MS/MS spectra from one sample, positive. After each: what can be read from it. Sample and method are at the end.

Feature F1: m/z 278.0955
278.096 758 C13H16N3O2S+ precursor
263.072 88
237.077 78
236.074 999
221.050 171
203.094 308
198.103 59 C12H12N3+
186.115 154
186.092 42 C12H12NO+
185.122 33
174.091 133
172.108 57
172.076 65 C11H10NO+
171.105 712
171.092 269
170.096 60
160.076 80 C10H10NO+
157.088 75
156.081 54 C11H10N+
Annotation: Likely formula C13H15N3O2S ([M+H]+, ion C13H16N3O2S+). Class: Naphthalenes. Retention time: 14.8 min.

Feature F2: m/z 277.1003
277.100 999 C14H17N2O2S+ precursor
263.077 32
262.077 290
260.073 51 C14H14NO2S+
248.057 38
247.053 508 C12H11N2O2S+
236.074 132
221.051 36
214.068 34 C13H12NS+
203.093 37
198.102 25
197.107 38 C13H13N2+
196.112 32 C14H14N+
186.091 40 C12H12NO+
183.092 21 C12H11N2+
174.091 32
172.075 52 C11H10NO+
171.104 95
171.091 53
170.096 41
157.089 72
156.081 23 C11H10N+
Annotation: Likely formula C14H16N2O2S ([M+H]+, ion C14H17N2O2S+). Retention time: 15.9 min.

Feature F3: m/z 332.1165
251.084 214
250.077 32
249.069 78 C12H13N2O2S+
236.076 35
236.061 76
221.050 135 C9H9N4OS+
203.094 92
186.115 152
185.107 999 C12H13N2+
174.091 74
172.075 81 C11H10NO+
171.104 226
171.091 245
170.096 114
160.075 38
158.096 36
157.088 94
156.080 33
Annotation: Likely formula C15H17N5O2S ([M+H]+, ion C15H18N5O2S+). Class: Naphthalenes. Retention time: 15.6 min.

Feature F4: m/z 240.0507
240.051 273 C11H14NOS2+ precursor
223.043 48
222.040 792 C11H12NS2+
179.993 35
168.997 41
167.994 999 C7H6NS2+
73.065 67 C4H9O+
55.055 50 C4H7+
Annotation: Likely formula C11H13NOS2 ([M+H]+, ion C11H14NOS2+). Class: Benzothiazoles. Retention time: 18.5 min.
Chance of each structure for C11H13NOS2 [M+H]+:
  3-(1,3-benzothiazol-2-ylsulfanyl)butan-2-ol, CC(O)C(C)Sc1nc2ccccc2s1: 23%
  1-(1,3-benzothiazol-2-ylsulfanyl)butan-2-ol, CCC(O)CSc1nc2ccccc2s1: 16%
  4-(1,3-benzothiazol-2-ylsulfanyl)butan-2-ol, CC(O)CCSc1nc2ccccc2s1: 5%
  something else: 56%

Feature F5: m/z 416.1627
236.074 90
235.066 58
234.058 255
218.063 91
206.064 30
202.086 90 C12H12NO2+
186.092 78 C12H12NO+
185.107 52 C12H13N2+
174.091 358
172.112 180 C12H14N+
171.104 429
170.096 999
146.096 61 C10H12N+
131.049 39
111.044 150 C6H7O2+
72.045 31
Annotation: Likely formula C21H25N3O4S ([M+H]+, ion C21H26N3O4S+). Class: Naphthalenes. Retention time: 18.7 min.

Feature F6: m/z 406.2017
406.206 52 C26H24N5+ precursor
313.144 100 C20H17N4+
213.121 50
212.118 999 C13H14N3+
195.091 105 C13H11N2+
171.104 36
119.060 56 C7H7N2+
94.066 52 C6H8N+
Annotation: Composition C26H24N5+; not identified further. Class: Benzene and substituted derivatives. Retention time: 18.7 min.

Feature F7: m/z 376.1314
326.084 70
266.095 76
265.088 110
236.074 521
235.066 173
234.058 163
218.063 230 C12H12NOS+
202.087 40
186.092 73 C12H12NO+
185.108 42 C12H13N2+
174.091 162
174.013 77
171.104 243
170.096 439
125.071 138 C6H9N2O+
112.048 31
111.044 999 C6H7O2+
97.076 56 C5H9N2+
Annotation: Likely formula C18H21N3O4S ([M+H]+, ion C18H22N3O4S+). Class: Naphthalenes. Retention time: 16.0 min.

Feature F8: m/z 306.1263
306.127 158 C15H20N3O2S+ precursor
237.077 38
236.074 584
234.058 154 C12H12NO2S+
221.050 87
218.063 40 C12H12NOS+
206.063 43 C11H12NOS+
203.093 45
202.086 90 C12H12NO2+
186.091 61 C12H12NO+
185.107 47 C12H13N2+
174.091 366
172.110 57
171.104 690
170.096 999
157.089 32
146.096 50 C10H12N+
131.050 34
Annotation: Likely formula C15H19N3O2S ([M+H]+, ion C15H20N3O2S+). Class: Naphthalenes. Retention time: 16.0 min.

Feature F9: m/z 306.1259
292.096 68
291.092 600
237.077 67
236.074 815
234.058 170 C12H12NO2S+
221.050 86
218.063 194 C12H12NOS+
206.063 38
203.093 49
202.086 84 C12H12NO2+
186.091 69 C12H12NO+
185.107 51 C12H13N2+
175.095 36
174.091 414
174.014 57
172.108 91
172.076 190 C11H10NO+
171.104 931
170.096 999
157.089 227
146.096 54 C10H12N+
131.048 41
Annotation: Likely formula C15H19N3O2S ([M+H]+, ion C15H20N3O2S+). Class: Naphthalenes. Retention time: 16.9 min.

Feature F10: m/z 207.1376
207.138 493 C13H19O2+ precursor
192.114 72
163.075 44 C10H11O2+
162.099 43
161.096 999 C11H13O+
133.065 70 C9H9O+
119.086 436 C9H11+
91.055 41 C7H7+
89.042 31
87.081 180 C5H11O+
59.050 297 C3H7O+
55.055 43 C4H7+
Annotation: Likely formula C13H18O2 ([M+H]+, ion C13H19O2+). Class: Organooxygen compounds. Retention time: 18.7 min.
Chance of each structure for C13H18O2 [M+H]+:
  CCOC(C)(C)c1ccc(C(C)=O)cc1 (in silico): 22%
  something else: 78%

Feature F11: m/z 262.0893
262.089 999 C14H16NO2S+ precursor
247.066 117
244.079 24 C14H14NOS+
230.063 47 C13H12NOS+
229.056 25
220.079 51 C12H14NOS+
217.055 43
214.120 33
213.115 299
212.107 145 C14H14NO+
206.062 20
205.056 176
202.068 19
200.070 30 C12H10NO2+
199.098 33
198.128 37 C14H16N+
198.091 136 C13H12NO+
186.091 25 C12H12NO+
184.108 38
183.104 520
182.096 72 C13H12N+
171.104 20
Annotation: Likely formula C14H15NO2S ([M+H]+, ion C14H16NO2S+). Retention time: 15.2 min.

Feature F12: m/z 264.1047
264.105 999 C14H18NO2S+ precursor
250.085 60
249.082 749
236.073 33
172.076 40 C11H10NO+
171.104 101
157.088 55
Annotation: Likely formula C14H17NO2S ([M+H]+, ion C14H18NO2S+). Class: Naphthalenes. Retention time: 18.7 min.
Chance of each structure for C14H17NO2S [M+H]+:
  5-ethylsulfonyl-N,N-dimethylnaphthalen-1-amine, CCS(=O)(=O)c1cccc2c(N(C)C)cccc12: 10%
  CCS(=O)(=O)c1ccc2cc(N(C)C)ccc2c1 (in silico): 3%
  something else: 87%

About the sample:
Source given for the study: environmental samples
Study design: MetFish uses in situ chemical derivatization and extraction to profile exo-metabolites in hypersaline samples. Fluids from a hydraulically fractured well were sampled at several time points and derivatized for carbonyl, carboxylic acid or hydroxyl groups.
Material: fracking fluid
Method: carbonyl derivatization
Data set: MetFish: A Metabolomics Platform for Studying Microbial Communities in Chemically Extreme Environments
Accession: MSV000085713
